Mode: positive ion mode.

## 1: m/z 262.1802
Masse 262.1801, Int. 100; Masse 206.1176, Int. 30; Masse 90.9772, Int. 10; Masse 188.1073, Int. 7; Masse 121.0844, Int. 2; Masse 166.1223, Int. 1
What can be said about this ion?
Ion formula C16H24NO2+; adduct and structure open. Estimated probability 0.99. RT = 6.2 min.
Peak formulas, by exact mass: 262.1801: C16H24NO2+ precursor; 206.1176: C12H16NO2+; 188.1073: C12H14NO+; 166.1223: C10H16NO+

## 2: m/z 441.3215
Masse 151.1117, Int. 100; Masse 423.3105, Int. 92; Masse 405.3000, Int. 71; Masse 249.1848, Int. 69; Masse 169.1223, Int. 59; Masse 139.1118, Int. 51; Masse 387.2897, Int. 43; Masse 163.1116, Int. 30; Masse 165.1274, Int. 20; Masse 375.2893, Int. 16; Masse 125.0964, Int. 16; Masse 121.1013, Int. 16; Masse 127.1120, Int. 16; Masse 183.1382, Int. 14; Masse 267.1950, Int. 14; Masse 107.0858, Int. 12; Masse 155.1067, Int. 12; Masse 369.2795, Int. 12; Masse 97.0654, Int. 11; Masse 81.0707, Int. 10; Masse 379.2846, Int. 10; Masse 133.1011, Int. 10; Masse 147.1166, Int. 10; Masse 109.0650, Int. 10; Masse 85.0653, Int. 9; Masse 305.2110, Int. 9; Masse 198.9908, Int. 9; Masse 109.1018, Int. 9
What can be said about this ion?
Ion formula C25H45O6+; adduct and structure open. Another ion of the same compound would help confirm this. Estimated probability 0.93. RT = 6.2 min.
Peak formulas, by exact mass: 423.3105: C25H43O5+; 405.3000: C25H41O4+; 387.2897: C25H39O3+; 379.2846: C23H39O4+; 375.2893: C24H39O3+; 369.2795: C25H37O2+; 267.1950: C16H27O3+; 249.1848: C16H25O2+; 183.1382: C11H19O2+; 169.1223: C10H17O2+; 165.1274: C11H17O+; 163.1116: C11H15O+; 155.1067: C9H15O2+; 151.1117: C10H15O+; 147.1166: C11H15+; 139.1118: C9H15O+; 133.1011: C10H13+; 127.1120: C8H15O+; 125.0964: C8H13O+; 121.1013: C9H13+; 109.1018: C8H13+; 109.0650: C7H9O+; 107.0858: C8H11+; 97.0654: C6H9O+; 85.0653: C5H9O+; 81.0707: C6H9+

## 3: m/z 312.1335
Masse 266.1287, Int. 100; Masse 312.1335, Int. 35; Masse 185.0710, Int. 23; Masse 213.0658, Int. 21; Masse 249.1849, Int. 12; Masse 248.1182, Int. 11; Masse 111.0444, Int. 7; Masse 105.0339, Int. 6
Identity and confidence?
Likely formula C17H17N3O3 ([M+H]+, ion C17H18N3O3+). Estimated probability 0.98. RT = 6.3 min.
Chance of each structure for C17H17N3O3 [M+H]+: CC(C)C(NC(=O)c1cc2c(cn1)[nH]c1ccccc12)C(=O)O (0.31); CC(C)C(NC(=O)c1nccc2c1[nH]c1ccccc12)C(=O)O (in silico) (0.09); other (0.60)
Peak formulas, by exact mass: 312.1335: C17H18N3O3+ precursor; 266.1287: C16H16N3O+; 248.1182: C16H14N3+; 213.0658: C12H9N2O2+; 185.0710: C11H9N2O+; 111.0444: C6H7O2+; 105.0339: C7H5O+

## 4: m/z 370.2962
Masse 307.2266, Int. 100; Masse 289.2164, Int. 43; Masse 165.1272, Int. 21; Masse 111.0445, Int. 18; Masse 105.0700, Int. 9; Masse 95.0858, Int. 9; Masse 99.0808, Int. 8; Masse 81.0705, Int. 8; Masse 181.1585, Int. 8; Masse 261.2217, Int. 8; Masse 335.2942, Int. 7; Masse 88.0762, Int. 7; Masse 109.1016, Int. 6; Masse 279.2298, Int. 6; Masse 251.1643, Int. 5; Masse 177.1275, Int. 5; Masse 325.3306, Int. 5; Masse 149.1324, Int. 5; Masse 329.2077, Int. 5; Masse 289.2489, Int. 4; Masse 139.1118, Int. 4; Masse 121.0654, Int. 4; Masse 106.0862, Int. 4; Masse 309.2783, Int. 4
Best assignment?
Likely formula C21H36O4 ([M+NH4]+, ion C21H40NO4+). Estimated probability 0.91. RT = 6.6 min.
Peak formulas, by exact mass: 309.2783: C20H37O2+; 307.2266: C19H31O3+; 289.2164: C19H29O2+; 261.2217: C18H29O+; 181.1585: C12H21O+; 177.1275: C12H17O+; 165.1272: C11H17O+; 149.1324: C11H17+; 139.1118: C9H15O+; 121.0654: C8H9O+; 111.0445: C6H7O2+; 109.1016: C8H13+; 105.0700: C8H9+; 99.0808: C6H11O+; 95.0858: C7H11+; 81.0705: C6H9+

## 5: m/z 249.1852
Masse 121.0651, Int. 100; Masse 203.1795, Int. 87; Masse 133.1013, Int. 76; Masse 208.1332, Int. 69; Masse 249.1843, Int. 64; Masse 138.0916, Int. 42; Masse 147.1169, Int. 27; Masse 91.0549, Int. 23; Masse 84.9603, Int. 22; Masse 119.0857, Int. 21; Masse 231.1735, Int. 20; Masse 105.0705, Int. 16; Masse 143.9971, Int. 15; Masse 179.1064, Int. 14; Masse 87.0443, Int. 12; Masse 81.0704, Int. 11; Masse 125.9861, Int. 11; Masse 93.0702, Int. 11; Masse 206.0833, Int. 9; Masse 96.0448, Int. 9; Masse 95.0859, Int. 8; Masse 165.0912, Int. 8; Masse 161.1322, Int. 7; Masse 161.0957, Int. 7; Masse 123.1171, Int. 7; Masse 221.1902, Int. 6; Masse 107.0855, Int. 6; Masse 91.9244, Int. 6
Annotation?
Ion formula C16H25O2+; adduct and structure open. Estimated probability 0.99. RT = 6.3 min.
Chance of each structure for C16H24O2 [M+H]+: C=C1C(OC=O)CC2C3C(C(C)C)CCC2(C)C13 (0.21); CC(C)C1CCC2(C)CC3C(C(=O)O)=CCC2C31 (0.09); CC1=CC(OC=O)CC(C)C2CC(=C(C)C)CC12 (0.07); Cyperenoic acid, CC1CCC2(C)CC3=C(C(=O)O)CCC31C2(C)C (0.05); other (0.58)
Peak formulas, by exact mass: 249.1843: C16H25O2+ precursor; 231.1735: C16H23O+; 221.1902: C15H25O+; 203.1795: C15H23+; 179.1064: C11H15O2+; 165.0912: C10H13O2+; 161.1322: C12H17+; 161.0957: C11H13O+; 147.1169: C11H15+; 133.1013: C10H13+; 123.1171: C9H15+; 121.0651: C8H9O+; 119.0857: C9H11+; 107.0855: C8H11+; 105.0705: C8H9+; 95.0859: C7H11+; 93.0702: C7H9+; 91.0549: C7H7+; 87.0443: C4H7O2+; 81.0704: C6H9+

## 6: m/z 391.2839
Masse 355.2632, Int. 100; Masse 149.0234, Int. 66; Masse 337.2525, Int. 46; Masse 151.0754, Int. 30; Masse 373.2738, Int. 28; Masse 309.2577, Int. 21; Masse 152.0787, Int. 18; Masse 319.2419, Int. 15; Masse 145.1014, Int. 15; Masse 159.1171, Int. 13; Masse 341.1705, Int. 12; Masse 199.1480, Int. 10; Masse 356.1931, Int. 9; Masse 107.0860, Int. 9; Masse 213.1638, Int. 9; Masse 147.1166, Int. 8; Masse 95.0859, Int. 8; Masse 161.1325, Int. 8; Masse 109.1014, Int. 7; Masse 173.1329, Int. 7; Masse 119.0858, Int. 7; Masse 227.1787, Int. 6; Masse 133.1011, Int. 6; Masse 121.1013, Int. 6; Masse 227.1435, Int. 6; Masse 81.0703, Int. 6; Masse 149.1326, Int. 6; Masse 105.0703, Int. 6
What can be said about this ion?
Ion formula C24H39O4+; adduct and structure open. Likely class: Steroids and steroid derivatives. Estimated probability 1.00. RT = 6.3 min.
Peak formulas, by exact mass: 373.2738: C24H37O3+; 355.2632: C24H35O2+; 337.2525: C24H33O+; 319.2419: C24H31+; 309.2577: C23H33+; 227.1787: C17H23+; 213.1638: C16H21+; 199.1480: C15H19+; 173.1329: C13H17+; 161.1325: C12H17+; 159.1171: C12H15+; 151.0754: C9H11O2+; 149.1326: C11H17+; 149.0234: C8H5O3+; 147.1166: C11H15+; 145.1014: C11H13+; 133.1011: C10H13+; 121.1013: C9H13+; 119.0858: C9H11+; 109.1014: C8H13+; 107.0860: C8H11+; 105.0703: C8H9+; 95.0859: C7H11+; 81.0703: C6H9+

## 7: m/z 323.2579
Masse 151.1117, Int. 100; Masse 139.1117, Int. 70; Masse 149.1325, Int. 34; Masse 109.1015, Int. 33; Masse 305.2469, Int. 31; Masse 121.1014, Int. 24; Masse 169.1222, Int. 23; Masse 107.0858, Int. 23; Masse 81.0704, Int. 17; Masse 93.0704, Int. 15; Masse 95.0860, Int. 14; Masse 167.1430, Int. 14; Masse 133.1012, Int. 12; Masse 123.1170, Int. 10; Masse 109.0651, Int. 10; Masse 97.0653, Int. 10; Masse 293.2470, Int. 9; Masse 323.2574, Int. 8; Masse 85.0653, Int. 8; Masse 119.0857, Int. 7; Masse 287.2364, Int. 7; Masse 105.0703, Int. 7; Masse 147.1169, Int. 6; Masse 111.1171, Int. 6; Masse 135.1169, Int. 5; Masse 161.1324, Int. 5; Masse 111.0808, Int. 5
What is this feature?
Ion formula C20H35O3+; adduct and structure open. Estimated probability 0.99. RT = 6.4 min.
Peak formulas, by exact mass: 323.2574: C20H35O3+ precursor; 305.2469: C20H33O2+; 293.2470: C19H33O2+; 287.2364: C20H31O+; 169.1222: C10H17O2+; 167.1430: C11H19O+; 161.1324: C12H17+; 151.1117: C10H15O+; 149.1325: C11H17+; 147.1169: C11H15+; 139.1117: C9H15O+; 135.1169: C10H15+; 133.1012: C10H13+; 123.1170: C9H15+; 121.1014: C9H13+; 119.0857: C9H11+; 111.1171: C8H15+; 111.0808: C7H11O+; 109.1015: C8H13+; 109.0651: C7H9O+; 107.0858: C8H11+; 105.0703: C8H9+; 97.0653: C6H9O+; 95.0860: C7H11+; 93.0704: C7H9+; 85.0653: C5H9O+; 81.0704: C6H9+

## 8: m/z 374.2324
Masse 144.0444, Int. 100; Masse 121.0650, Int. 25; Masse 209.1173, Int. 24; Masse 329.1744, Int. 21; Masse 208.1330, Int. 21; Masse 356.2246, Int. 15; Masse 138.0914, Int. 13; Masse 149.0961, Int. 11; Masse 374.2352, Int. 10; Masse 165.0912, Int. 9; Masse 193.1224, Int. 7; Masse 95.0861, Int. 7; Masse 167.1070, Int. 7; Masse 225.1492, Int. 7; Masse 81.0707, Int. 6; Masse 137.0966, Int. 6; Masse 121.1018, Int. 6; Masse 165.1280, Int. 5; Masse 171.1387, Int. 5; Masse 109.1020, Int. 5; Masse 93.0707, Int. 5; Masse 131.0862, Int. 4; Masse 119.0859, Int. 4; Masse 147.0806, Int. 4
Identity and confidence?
Likely formula C22H31NO4 ([M+H]+, ion C22H32NO4+). Estimated probability 0.84. RT = 6.6 min.
Peak formulas, by exact mass: 374.2352: C22H32NO4+ precursor; 329.1744: C20H25O4+; 225.1492: C13H21O3+; 209.1173: C12H17O3+; 208.1330: C12H18NO2+; 193.1224: C12H17O2+; 171.1387: C10H19O2+; 167.1070: C10H15O2+; 165.1280: C11H17O+; 165.0912: C10H13O2+; 149.0961: C10H13O+; 147.0806: C10H11O+; 144.0444: C9H6NO+; 138.0914: C8H12NO+; 137.0966: C9H13O+; 131.0862: C10H11+; 121.1018: C9H13+; 121.0650: C8H9O+; 119.0859: C9H11+; 109.1020: C8H13+; 95.0861: C7H11+; 93.0707: C7H9+; 81.0707: C6H9+

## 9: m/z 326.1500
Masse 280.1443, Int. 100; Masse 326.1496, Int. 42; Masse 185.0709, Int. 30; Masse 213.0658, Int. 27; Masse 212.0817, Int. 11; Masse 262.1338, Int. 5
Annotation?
Likely formula C18H19N3O3 ([M+H]+, ion C18H20N3O3+). Estimated probability 1.00. RT = 6.4 min.
Chance of each structure for C18H19N3O3 [M+H]+: CCC(C)C(NC(=O)c1cc2c(cn1)[nH]c1ccccc12)C(=O)O (0.05); CC(C)CC(NC(=O)c1nccc2c1[nH]c1ccccc12)C(=O)O (in silico) (0.04); CC(C)CC(NC(=O)c1cc2c(cn1)[nH]c1ccccc12)C(=O)O (0.03); other (0.88)
Peak formulas, by exact mass: 326.1496: C18H20N3O3+ precursor; 280.1443: C17H18N3O+; 262.1338: C17H16N3+; 213.0658: C12H9N2O2+; 212.0817: C12H10N3O+; 185.0709: C11H9N2O+

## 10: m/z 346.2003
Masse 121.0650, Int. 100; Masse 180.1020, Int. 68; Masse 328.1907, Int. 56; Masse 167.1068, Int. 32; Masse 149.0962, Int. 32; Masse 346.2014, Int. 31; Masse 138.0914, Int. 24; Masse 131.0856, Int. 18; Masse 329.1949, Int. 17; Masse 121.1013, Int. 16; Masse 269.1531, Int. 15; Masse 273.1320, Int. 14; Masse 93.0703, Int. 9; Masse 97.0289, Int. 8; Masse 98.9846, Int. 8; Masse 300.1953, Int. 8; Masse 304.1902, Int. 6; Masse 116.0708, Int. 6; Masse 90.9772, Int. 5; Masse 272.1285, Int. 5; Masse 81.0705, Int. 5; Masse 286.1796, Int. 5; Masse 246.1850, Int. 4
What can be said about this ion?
Ion formula C20H28NO4+; adduct and structure open. Estimated probability 0.94. RT = 6.3 min.
Peak formulas, by exact mass: 346.2014: C20H28NO4+ precursor; 328.1907: C20H26NO3+; 304.1902: C18H26NO3+; 300.1953: C19H26NO2+; 286.1796: C18H24NO2+; 272.1285: C16H18NO3+; 269.1531: C18H21O2+; 246.1850: C16H24NO+; 180.1020: C10H14NO2+; 167.1068: C10H15O2+; 149.0962: C10H13O+; 138.0914: C8H12NO+; 131.0856: C10H11+; 121.1013: C9H13+; 121.0650: C8H9O+; 116.0708: C5H10NO2+; 97.0289: C5H5O2+; 93.0703: C7H9+; 81.0705: C6H9+

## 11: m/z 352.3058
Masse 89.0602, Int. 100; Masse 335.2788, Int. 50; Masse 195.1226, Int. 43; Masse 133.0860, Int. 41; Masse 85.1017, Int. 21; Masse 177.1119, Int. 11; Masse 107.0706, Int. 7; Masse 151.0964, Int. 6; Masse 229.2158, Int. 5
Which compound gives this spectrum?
Likely formula C18H38O5 ([M+NH4]+, ion C18H42NO5+). Likely class: Organooxygen compounds. Estimated probability 0.99. RT = 6.7 min.
Chance of each structure for C18H38O5 [M+NH4]+: 2-[2-[2-(2-decoxyethoxy)ethoxy]ethoxy]ethanol, CCCCCCCCCCOCCOCCOCCOCCO (0.37); 2-[2-[2-[2-(8-methylnonoxy)ethoxy]ethoxy]ethoxy]ethanol, CC(C)CCCCCCCOCCOCCOCCOCCO (0.05); other (0.58)
Peak formulas, by exact mass: 335.2788: C18H39O5+; 195.1226: C8H19O5+; 151.0964: C6H15O4+; 107.0706: C4H11O3+; 85.1017: C6H13+

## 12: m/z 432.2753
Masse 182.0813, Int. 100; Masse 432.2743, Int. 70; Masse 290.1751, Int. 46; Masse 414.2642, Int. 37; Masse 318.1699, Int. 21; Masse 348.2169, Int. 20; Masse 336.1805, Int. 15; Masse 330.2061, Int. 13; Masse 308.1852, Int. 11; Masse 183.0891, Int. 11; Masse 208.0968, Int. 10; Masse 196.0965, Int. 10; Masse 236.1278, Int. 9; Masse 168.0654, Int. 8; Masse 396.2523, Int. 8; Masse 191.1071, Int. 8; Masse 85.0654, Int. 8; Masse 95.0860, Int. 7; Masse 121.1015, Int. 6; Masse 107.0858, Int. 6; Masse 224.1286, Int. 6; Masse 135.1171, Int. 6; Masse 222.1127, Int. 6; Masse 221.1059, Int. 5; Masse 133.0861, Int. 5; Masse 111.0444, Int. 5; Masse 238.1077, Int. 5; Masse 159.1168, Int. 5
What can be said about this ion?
Likely formula C25H37NO5 ([M+H]+, ion C25H38NO5+). Estimated probability 0.93. RT = 6.6 min.
Peak formulas, by exact mass: 432.2743: C25H38NO5+ precursor; 414.2642: C25H36NO4+; 396.2523: C25H34NO3+; 348.2169: C20H30NO4+; 336.1805: C18H26NO5+; 330.2061: C20H28NO3+; 318.1699: C18H24NO4+; 308.1852: C17H26NO4+; 290.1751: C17H24NO3+; 238.1077: C12H16NO4+; 236.1278: C13H18NO3+; 224.1286: C12H18NO3+; 222.1127: C12H16NO3+; 208.0968: C11H14NO3+; 196.0965: C10H14NO3+; 191.1071: C12H15O2+; 183.0891: C9H13NO3+•; 182.0813: C9H12NO3+; 168.0654: C8H10NO3+; 159.1168: C12H15+; 135.1171: C10H15+; 121.1015: C9H13+; 111.0444: C6H7O2+; 107.0858: C8H11+; 95.0860: C7H11+; 85.0654: C5H9O+

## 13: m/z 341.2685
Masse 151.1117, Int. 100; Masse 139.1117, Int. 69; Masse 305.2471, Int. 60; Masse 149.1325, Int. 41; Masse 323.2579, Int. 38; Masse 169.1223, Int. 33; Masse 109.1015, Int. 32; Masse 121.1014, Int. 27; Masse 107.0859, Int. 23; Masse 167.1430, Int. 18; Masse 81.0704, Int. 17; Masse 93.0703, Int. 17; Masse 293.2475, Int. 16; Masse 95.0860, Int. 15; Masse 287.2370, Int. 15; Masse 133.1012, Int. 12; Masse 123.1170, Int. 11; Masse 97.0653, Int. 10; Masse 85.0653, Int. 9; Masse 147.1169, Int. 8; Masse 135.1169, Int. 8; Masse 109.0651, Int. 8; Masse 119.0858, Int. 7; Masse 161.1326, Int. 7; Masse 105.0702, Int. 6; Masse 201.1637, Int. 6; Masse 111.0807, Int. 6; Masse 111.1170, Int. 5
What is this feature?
Likely formula C20H36O4 ([M+H]+, ion C20H37O4+). Estimated probability 0.87. RT = 6.4 min.
Peak formulas, by exact mass: 323.2579: C20H35O3+; 305.2471: C20H33O2+; 293.2475: C19H33O2+; 287.2370: C20H31O+; 169.1223: C10H17O2+; 167.1430: C11H19O+; 161.1326: C12H17+; 151.1117: C10H15O+; 149.1325: C11H17+; 147.1169: C11H15+; 139.1117: C9H15O+; 135.1169: C10H15+; 133.1012: C10H13+; 123.1170: C9H15+; 121.1014: C9H13+; 119.0858: C9H11+; 111.1170: C8H15+; 111.0807: C7H11O+; 109.1015: C8H13+; 109.0651: C7H9O+; 107.0859: C8H11+; 105.0702: C8H9+; 97.0653: C6H9O+; 95.0860: C7H11+; 93.0703: C7H9+; 85.0653: C5H9O+; 81.0704: C6H9+

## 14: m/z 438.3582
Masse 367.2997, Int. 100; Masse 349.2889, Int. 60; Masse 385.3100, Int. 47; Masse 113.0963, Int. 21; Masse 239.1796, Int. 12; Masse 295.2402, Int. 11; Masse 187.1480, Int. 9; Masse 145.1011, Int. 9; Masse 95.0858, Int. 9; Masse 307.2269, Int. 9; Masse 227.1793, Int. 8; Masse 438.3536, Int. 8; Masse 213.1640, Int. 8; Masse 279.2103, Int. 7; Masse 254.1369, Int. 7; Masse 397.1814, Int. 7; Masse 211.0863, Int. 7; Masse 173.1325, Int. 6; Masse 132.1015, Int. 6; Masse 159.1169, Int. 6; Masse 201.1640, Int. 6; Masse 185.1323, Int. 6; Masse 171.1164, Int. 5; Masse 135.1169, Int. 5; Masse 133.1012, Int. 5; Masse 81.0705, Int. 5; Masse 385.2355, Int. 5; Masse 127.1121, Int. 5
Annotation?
Ion formula C26H48NO4+; adduct and structure open. Likely class: Steroids and steroid derivatives. Estimated probability 1.00. RT = 6.6 min.
Peak formulas, by exact mass: 438.3536: C26H48NO4+ precursor; 385.3100: C26H41O2+; 367.2997: C26H39O+; 349.2889: C26H37+; 307.2269: C19H31O3+; 239.1796: C18H23+; 227.1793: C17H23+; 213.1640: C16H21+; 201.1640: C15H21+; 187.1480: C14H19+; 185.1323: C14H17+; 173.1325: C13H17+; 171.1164: C13H15+; 159.1169: C12H15+; 145.1011: C11H13+; 135.1169: C10H15+; 133.1012: C10H13+; 127.1121: C8H15O+; 113.0963: C7H13O+; 95.0858: C7H11+; 81.0705: C6H9+

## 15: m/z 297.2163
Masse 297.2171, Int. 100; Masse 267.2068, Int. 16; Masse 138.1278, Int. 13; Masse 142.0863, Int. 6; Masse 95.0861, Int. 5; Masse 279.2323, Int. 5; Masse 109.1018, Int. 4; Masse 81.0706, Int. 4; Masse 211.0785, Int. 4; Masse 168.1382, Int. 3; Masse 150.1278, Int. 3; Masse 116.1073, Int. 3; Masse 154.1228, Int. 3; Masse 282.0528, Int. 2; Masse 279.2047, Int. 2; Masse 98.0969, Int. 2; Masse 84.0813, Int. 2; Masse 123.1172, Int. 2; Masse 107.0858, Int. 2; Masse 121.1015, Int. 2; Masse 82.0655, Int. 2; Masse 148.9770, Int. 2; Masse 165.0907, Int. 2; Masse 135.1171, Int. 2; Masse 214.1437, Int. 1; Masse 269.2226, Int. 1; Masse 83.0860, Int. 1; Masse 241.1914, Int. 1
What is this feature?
Ion formula C16H29N2O3+; adduct and structure open. Estimated probability 0.95. RT = 6.4 min.
Peak formulas, by exact mass: 297.2171: C16H29N2O3+ precursor; 269.2226: C15H29N2O2+; 267.2068: C15H27N2O2+; 241.1914: C13H25N2O2+; 214.1437: C11H20NO3+; 168.1382: C10H18NO+; 165.0907: C10H13O2+; 154.1228: C9H16NO+; 150.1278: C10H16N+; 142.0863: C7H12NO2+; 138.1278: C9H16N+; 135.1171: C10H15+; 123.1172: C9H15+; 121.1015: C9H13+; 116.1073: C6H14NO+; 109.1018: C8H13+; 107.0858: C8H11+; 98.0969: C6H12N+; 95.0861: C7H11+; 84.0813: C5H10N+; 83.0860: C6H11+; 82.0655: C5H8N+; 81.0706: C6H9+

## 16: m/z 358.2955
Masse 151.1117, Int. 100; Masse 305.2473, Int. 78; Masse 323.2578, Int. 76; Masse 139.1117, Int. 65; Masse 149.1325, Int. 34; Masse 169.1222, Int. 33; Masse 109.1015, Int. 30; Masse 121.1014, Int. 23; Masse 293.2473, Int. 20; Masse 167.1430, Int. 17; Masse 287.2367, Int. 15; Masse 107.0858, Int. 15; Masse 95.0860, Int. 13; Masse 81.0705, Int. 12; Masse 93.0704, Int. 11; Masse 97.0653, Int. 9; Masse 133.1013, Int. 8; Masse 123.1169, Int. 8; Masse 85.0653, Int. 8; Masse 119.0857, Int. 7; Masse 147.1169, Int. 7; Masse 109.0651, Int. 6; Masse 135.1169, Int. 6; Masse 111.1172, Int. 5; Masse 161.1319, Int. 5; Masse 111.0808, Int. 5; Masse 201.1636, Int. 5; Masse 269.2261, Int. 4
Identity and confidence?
Ion formula C20H40NO4+; adduct and structure open. Estimated probability 0.96. RT = 6.4 min.
Peak formulas, by exact mass: 323.2578: C20H35O3+; 305.2473: C20H33O2+; 293.2473: C19H33O2+; 287.2367: C20H31O+; 269.2261: C20H29+; 169.1222: C10H17O2+; 167.1430: C11H19O+; 161.1319: C12H17+; 151.1117: C10H15O+; 149.1325: C11H17+; 147.1169: C11H15+; 139.1117: C9H15O+; 135.1169: C10H15+; 133.1013: C10H13+; 123.1169: C9H15+; 121.1014: C9H13+; 119.0857: C9H11+; 111.1172: C8H15+; 111.0808: C7H11O+; 109.1015: C8H13+; 109.0651: C7H9O+; 107.0858: C8H11+; 97.0653: C6H9O+; 95.0860: C7H11+; 93.0704: C7H9+; 85.0653: C5H9O+; 81.0705: C6H9+

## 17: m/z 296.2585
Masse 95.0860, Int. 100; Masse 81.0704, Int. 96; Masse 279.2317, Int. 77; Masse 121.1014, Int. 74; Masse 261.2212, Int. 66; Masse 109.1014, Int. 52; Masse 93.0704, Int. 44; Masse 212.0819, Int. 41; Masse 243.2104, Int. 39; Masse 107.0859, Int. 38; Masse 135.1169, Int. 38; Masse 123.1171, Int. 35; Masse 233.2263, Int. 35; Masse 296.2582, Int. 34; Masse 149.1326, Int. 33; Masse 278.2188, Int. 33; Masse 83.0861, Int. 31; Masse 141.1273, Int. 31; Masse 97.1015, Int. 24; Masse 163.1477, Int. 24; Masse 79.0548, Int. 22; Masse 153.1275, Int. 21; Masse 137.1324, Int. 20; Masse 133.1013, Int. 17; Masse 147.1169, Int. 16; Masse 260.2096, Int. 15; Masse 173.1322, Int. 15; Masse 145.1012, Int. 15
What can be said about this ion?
Ion formula C18H34NO2+; adduct and structure open. Estimated probability 1.00. RT = 6.7 min.
Peak formulas, by exact mass: 296.2582: C18H34NO2+ precursor; 279.2317: C18H31O2+; 261.2212: C18H29O+; 243.2104: C18H27+; 233.2263: C17H29+; 163.1477: C12H19+; 153.1275: C10H17O+; 149.1326: C11H17+; 147.1169: C11H15+; 145.1012: C11H13+; 141.1273: C9H17O+; 137.1324: C10H17+; 135.1169: C10H15+; 133.1013: C10H13+; 123.1171: C9H15+; 121.1014: C9H13+; 109.1014: C8H13+; 107.0859: C8H11+; 97.1015: C7H13+; 95.0860: C7H11+; 93.0704: C7H9+; 83.0861: C6H11+; 81.0704: C6H9+; 79.0548: C6H7+

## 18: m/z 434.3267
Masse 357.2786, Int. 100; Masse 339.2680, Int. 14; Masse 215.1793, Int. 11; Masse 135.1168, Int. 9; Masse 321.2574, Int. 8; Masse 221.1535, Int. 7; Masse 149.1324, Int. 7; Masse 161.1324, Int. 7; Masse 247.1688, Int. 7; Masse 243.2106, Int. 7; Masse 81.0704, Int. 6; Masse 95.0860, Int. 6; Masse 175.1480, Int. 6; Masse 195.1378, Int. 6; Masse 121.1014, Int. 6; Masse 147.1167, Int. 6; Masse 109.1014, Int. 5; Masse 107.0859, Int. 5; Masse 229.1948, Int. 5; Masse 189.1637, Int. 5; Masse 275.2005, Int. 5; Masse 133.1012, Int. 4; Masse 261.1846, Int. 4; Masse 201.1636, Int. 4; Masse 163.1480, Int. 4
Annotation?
Tentative composition C26H44NO4+. Estimated probability 0.53. RT = 6.5 min.
Peak formulas, by exact mass: 357.2786: C24H37O2+; 339.2680: C24H35O+; 321.2574: C24H33+; 275.2005: C18H27O2+; 261.1846: C17H25O2+; 247.1688: C16H23O2+; 243.2106: C18H27+; 229.1948: C17H25+; 221.1535: C14H21O2+; 215.1793: C16H23+; 201.1636: C15H21+; 195.1378: C12H19O2+; 189.1637: C14H21+; 175.1480: C13H19+; 163.1480: C12H19+; 161.1324: C12H17+; 149.1324: C11H17+; 147.1167: C11H15+; 135.1168: C10H15+; 133.1012: C10H13+; 121.1014: C9H13+; 109.1014: C8H13+; 107.0859: C8H11+; 95.0860: C7H11+; 81.0704: C6H9+

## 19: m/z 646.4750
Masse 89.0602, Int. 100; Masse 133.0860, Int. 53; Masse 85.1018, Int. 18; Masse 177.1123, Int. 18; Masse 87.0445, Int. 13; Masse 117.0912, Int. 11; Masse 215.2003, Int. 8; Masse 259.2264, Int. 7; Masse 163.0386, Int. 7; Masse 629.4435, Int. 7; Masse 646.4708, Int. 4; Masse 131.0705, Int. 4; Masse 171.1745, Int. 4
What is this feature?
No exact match. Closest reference: Polidocanol, CCCCCCCCCCCCOCCOCCOCCOCCOCCOCCOCCOCCOCCO ([M+NH4]+ 600.4681), shifted by +46.0055 (+CH2O2). Formula C31H64O12, [M+NH4]+. Treat the relationship as a lead only. RT = 6.5 min.
Peak formulas, by exact mass: 646.4708: C31H68NO12+ precursor; 259.2264: C15H31O3+; 215.2003: C13H27O2+; 177.1123: C8H17O4+; 133.0860: C6H13O3+; 131.0705: C6H11O3+; 117.0912: C6H13O2+; 89.0602: C4H9O2+; 87.0445: C4H7O2+; 85.1018: C6H13+

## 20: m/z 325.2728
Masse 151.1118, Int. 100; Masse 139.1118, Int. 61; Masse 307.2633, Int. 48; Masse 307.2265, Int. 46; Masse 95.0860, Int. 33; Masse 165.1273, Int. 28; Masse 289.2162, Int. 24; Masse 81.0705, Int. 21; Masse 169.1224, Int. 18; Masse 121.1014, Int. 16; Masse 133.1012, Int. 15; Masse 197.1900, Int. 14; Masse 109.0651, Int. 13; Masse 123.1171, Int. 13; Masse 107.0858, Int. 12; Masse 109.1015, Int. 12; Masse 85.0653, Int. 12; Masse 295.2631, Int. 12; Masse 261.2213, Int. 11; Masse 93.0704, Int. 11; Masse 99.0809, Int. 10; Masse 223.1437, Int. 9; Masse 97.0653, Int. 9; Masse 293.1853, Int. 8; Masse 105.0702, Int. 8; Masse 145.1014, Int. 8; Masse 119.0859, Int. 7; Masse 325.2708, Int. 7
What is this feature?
Tentative composition C20H37O3+. Estimated probability 0.82. RT = 6.6 min.
Peak formulas, by exact mass: 325.2708: C20H37O3+ precursor; 307.2633: C20H35O2+; 295.2631: C19H35O2+; 261.2213: C18H29O+; 197.1900: C13H25O+; 169.1224: C10H17O2+; 165.1273: C11H17O+; 151.1118: C10H15O+; 145.1014: C11H13+; 139.1118: C9H15O+; 133.1012: C10H13+; 123.1171: C9H15+; 121.1014: C9H13+; 119.0859: C9H11+; 109.1015: C8H13+; 109.0651: C7H9O+; 107.0858: C8H11+; 105.0702: C8H9+; 99.0809: C6H11O+; 97.0653: C6H9O+; 95.0860: C7H11+; 93.0704: C7H9+; 85.0653: C5H9O+; 81.0705: C6H9+

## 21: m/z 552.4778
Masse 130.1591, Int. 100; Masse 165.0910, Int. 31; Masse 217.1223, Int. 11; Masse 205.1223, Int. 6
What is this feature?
Tentative composition C37H62NO2+. Estimated probability 0.59. RT = 6.7 min.
Peak formulas, by exact mass: 217.1223: C14H17O2+; 205.1223: C13H17O2+; 165.0910: C10H13O2+; 130.1591: C8H20N+

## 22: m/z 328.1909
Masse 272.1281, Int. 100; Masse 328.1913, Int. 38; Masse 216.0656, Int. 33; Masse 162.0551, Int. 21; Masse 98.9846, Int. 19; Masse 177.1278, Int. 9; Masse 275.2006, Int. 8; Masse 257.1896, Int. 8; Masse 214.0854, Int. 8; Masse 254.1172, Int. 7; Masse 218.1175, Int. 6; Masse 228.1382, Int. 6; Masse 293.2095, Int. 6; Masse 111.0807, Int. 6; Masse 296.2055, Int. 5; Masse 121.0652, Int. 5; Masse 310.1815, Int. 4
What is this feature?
Ion formula C20H26NO3+; adduct and structure open. Estimated probability 1.00. RT = 6.3 min.
Peak formulas, by exact mass: 328.1913: C20H26NO3+ precursor; 310.1815: C20H24NO2+; 272.1281: C16H18NO3+; 257.1896: C18H25O+; 254.1172: C16H16NO2+; 228.1382: C15H18NO+; 218.1175: C13H16NO2+; 216.0656: C12H10NO3+; 214.0854: C13H12NO2+; 177.1278: C12H17O+; 162.0551: C9H8NO2+; 121.0652: C8H9O+; 111.0807: C7H11O+

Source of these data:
The study covers: Streptomyces, Micromonospora, Actinomadura, Verrucosispora
MS platform: Q Exactive
Preparation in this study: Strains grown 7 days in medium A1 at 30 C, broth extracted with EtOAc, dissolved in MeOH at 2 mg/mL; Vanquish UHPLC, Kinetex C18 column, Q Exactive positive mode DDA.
Material: bacterial culture crude extract
Time: 7 days
Medium: medium A1
Method: Q Exactive, C18, positive mode
Strain: PTE-027
Extract: ethyl acetate
Project: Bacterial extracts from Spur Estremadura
